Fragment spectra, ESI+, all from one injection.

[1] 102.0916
over 60%:
102.0917 [C5H12NO+ precursor]
25 to 60%:
74.0605 [C3H8NO+]
5 to 25%:
56.9654 / 60.0450 [C2H6NO+] / 84.9600
up to 5%:
56.0501 [C3H6N+] / 57.0704 [C4H9+] / 59.0610 / 60.0562 / 74.0969 [C4H12N+] / 78.9973 / 79.0183 / 85.0286 / 97.0079
-> Ion formula C5H12NO+; adduct and structure open. RT 81 s.

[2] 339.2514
over 60%:
339.2513 [C18H36NaO4+ precursor]
25 to 60%:
89.0599
5 to 25%:
57.0705 [C4H9+] / 71.0860 [C5H11+] / 85.1015 [C6H13+] / 133.0864 / 142.1730 / 195.1235 / 229.9544 / 321.2653
-> Ion C18H36NaO4+, likely [M+Na]+ of C18H36O4; structure open. RT 304 s.

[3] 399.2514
over 60%:
57.0705 [C4H9+] / 199.0738 [C6H16O5P+]
25 to 60%:
55.0548 [C4H7+] / 83.0858 [C6H11+] / 101.0964 [C6H13O+] / 299.1624 [C12H28O6P+]
5 to 25%:
59.0496 [C3H7O+] / 98.9844 [H4O4P+] / 125.0003 [C2H6O4P+] / 128.9540 / 143.0110 [C2H8O5P+] / 200.0773 / 271.1548 / 300.1661
-> Ion formula C18H40O7P+; adduct and structure open. Likely class: Organic phosphoric acids and derivatives. RT 333 s.

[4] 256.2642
over 60%:
256.2641 [C16H34NO+ precursor]
5 to 25%:
52.9670 / 57.0704 [C4H9+] / 71.0860 [C5H11+] / 89.0598 / 102.0918 [C5H12NO+] / 153.9481
-> Ion formula C16H34NO+; adduct and structure open. RT 387 s.
Possible structures for C16H33NO [M+H]+ (probability): 20% N-(9-methyldecyl)pentanamide, CCCCC(=O)NCCCCCCCCC(C)C | 11% Palmitamide, CCCCCCCCCCCCCCCC(N)=O | 9% N-undecylpentanamide, CCCCCCCCCCCNC(=O)CCCC | 7% 3-methyl-N-(9-methyldecyl)butanamide, CC(C)CCCCCCCCNC(=O)CC(C)C | 53% something else

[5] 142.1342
over 60%:
59.0610 [C2H7N2+] / 100.0508
25 to 60%:
56.0501 [C3H6N+] / 60.0450 / 70.0656 [C4H8N+] / 84.0811 [C5H10N+] / 97.0763 [C5H9N2+] / 98.0715 [C4H8N3+] / 98.0967 [C6H12N+] / 100.0872 [C4H10N3+] / 113.9641 / 125.1079 [C7H13N2+] / 142.1345 [C7H16N3+ precursor]
5 to 25%:
72.0812 [C4H10N+]
-> Ion formula C7H16N3+; adduct and structure open. RT 469 s.

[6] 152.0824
over 60%:
112.0872
25 to 60%:
110.0717 [C5H8N3+] / 111.0795 / 111.0920 / 136.0876
5 to 25%:
70.0656 [C4H8N+] / 71.0608 [C3H7N2+] / 85.0763 [C4H9N2+] / 95.0606 [C5H7N2+] / 109.0764 [C6H9N2+] / 112.0360 / 122.0717 [C6H8N3+] / 134.0718 [C7H8N3+] / 152.0824 [C7H10N3O+ precursor]
-> Ion formula C7H10N3O+; adduct and structure open. RT 473 s.

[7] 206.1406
over 60%:
165.1139 [C8H13N4+]
25 to 60%:
107.0607 [C6H7N2+] / 124.0874 [C6H10N3+] / 148.0874 [C8H10N3+]
5 to 25%:
59.0610 [C2H7N2+] / 83.0607 [C4H7N2+] / 115.9645 / 123.9650 / 140.0688 / 149.0715 / 166.0980 / 189.1143 [C10H13N4+] / 190.0981 / 206.1407 [C10H16N5+ precursor]
-> Ion formula C10H16N5+; adduct and structure open. RT 499 s.

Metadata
Instrument: Q Exactive
Run type: blank
Method: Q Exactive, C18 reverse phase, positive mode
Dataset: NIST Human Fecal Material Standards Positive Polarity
